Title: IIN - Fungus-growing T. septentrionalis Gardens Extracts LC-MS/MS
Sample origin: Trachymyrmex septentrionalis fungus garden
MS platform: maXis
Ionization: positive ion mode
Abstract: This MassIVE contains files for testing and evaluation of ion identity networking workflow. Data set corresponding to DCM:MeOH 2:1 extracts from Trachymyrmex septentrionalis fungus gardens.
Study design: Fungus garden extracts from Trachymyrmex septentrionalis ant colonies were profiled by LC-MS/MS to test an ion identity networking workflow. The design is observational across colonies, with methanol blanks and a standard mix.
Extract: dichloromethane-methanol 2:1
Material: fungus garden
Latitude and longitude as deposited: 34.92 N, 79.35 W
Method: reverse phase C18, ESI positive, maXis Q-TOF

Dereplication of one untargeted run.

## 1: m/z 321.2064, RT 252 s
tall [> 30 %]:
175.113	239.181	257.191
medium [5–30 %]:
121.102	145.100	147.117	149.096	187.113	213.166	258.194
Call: C19H29O4+; most likely C19H28O4 as [M+H]+. No structure assigned. (p = 0.97).
Chance of each structure for C19H28O4 [M+H]+: CC1(C(=O)O)CCCC2(C)C1CC(=O)C13CC(O)C(CCC12)C3 (0.13); CC1(C(=O)O)CCCC2(C)C3CC4(O)CCC3(CCC12)CC4=O (0.09); CC1(C(=O)O)CCCC2(C)C3CCC4(O)CC3(CCC12)CC4=O (0.07); CC1(C(=O)O)CCCC2(C)C1CCC13CC(=O)C(CCC12O)C3 (0.06); not listed (0.65)

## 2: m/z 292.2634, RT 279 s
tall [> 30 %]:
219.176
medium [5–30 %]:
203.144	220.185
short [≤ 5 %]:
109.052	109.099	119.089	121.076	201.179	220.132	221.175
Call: The ion is C19H34NO+. Likely class: Benzene and substituted derivatives. (p = 0.98)

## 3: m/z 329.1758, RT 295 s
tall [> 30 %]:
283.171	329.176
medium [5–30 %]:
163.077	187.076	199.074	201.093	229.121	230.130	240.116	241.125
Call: The ion is C20H25O4+. (p = 0.99)
